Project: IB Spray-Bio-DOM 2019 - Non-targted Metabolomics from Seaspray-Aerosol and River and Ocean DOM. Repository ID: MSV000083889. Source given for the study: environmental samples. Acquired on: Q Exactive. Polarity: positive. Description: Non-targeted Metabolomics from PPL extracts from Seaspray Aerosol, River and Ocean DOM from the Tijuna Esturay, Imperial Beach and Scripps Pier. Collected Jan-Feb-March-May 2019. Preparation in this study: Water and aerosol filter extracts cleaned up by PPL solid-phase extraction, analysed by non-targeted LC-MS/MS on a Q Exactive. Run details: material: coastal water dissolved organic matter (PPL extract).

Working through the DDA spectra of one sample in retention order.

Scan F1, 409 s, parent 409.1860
very strong: [345.170 [C20H25O5+ loss of CH2O2 + H2O], 391.172, 157.102 [C12H13+], 119.085 [C9H11+], 109.065 [C7H9O+], 145.101 [C11H13+], 105.070 [C8H9+], 327.159 [C20H23O4+ loss of CH6O4], 313.143 [C19H21O4+ loss of C2H8O4], 211.112 [C15H15O+ loss of C6H14O7]]
Interpretation: Likely formula C21H28O8 ([M+H]+, ion C21H29O8+). Estimated probability 0.91.

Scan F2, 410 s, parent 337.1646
very strong: [145.086 [C7H13O3+ loss of C11H12O3]]
strong: [319.154 [C18H23O5+ loss of H2O], 273.149 [C17H21O3+ loss of CH2O2 + H2O], 337.164 [C18H25O6+ precursor], 301.144 [C18H21O4+ loss of 2 H2O], 157.101 [C12H13+ loss of C6H12O6], 231.138 [C15H19O2+ loss of C3H6O4], 291.159 [C17H23O4+ loss of CH2O2], 245.154 [C16H21O2+ loss of C2H4O4], 259.133 [C16H19O3+ loss of C2H6O3]]
Interpretation: Likely formula C18H24O6 ([M+H]+, ion C18H25O6+). Estimated probability 0.95.

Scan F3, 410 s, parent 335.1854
very strong: [317.175 [C19H25O4+ loss of H2O], 335.185 [C19H27O5+ precursor], 271.169 [C18H23O2+ loss of CH2O2 + H2O], 299.164 [C19H23O3+ loss of 2 H2O], 317.138, 289.143 [C17H21O4+ loss of C2H6O], 159.117 [C12H15+ loss of C7H12O5], 271.133 [C17H19O3+ loss of C2H8O2], 171.117 [C13H15+ loss of C6H12O5], 157.101 [C12H13+ loss of C7H14O5]]
Interpretation: Composition C19H27O5+; not identified further. Estimated probability 1.00.

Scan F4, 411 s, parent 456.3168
very strong: [183.138 [C11H19O2+]]
strong: [139.112 [C9H15O+], 89.060 [C4H9O2+], 121.101 [C9H13+], 133.086 [C6H13O3+]]
medium: [201.148 [C11H21O3+], 245.175 [C13H25O4+], 93.070 [C7H9+], 421.279 [C21H41O8+ loss of H2O + NH3], 81.070 [C6H9+]]
Interpretation: Likely formula C21H42O9 ([M+NH4]+, ion C21H46NO9+). Estimated probability 0.99.
Possible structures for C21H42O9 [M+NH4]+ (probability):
O=C(CCCCCCCCO)OCCOCCOCCOCCOCCOCCO (in silico), p=0.07
O=C(O)CCCCCCCCOCCOCCOCCOCCOCCOCCO (in silico), p=0.03
something else, p=0.90

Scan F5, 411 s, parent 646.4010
very strong: [215.128 [C11H19O4+]]
strong: [89.060 [C4H9O2+]]
medium: [259.154 [C13H23O5+], 133.086 [C6H13O3+], 125.096 [C8H13O+], 97.101 [C7H13+], 303.180 [C15H27O6+]]
Interpretation: Likely formula C29H56O14 ([M+NH4]+, ion C29H60NO14+). Estimated probability 0.99.
Possible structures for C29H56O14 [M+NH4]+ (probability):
O=C(O)CCCCCCCC(=O)OCCOCCOCCOCCOCCOCCOCCOCCOCCOCCO (in silico), p=0.16
something else, p=0.84
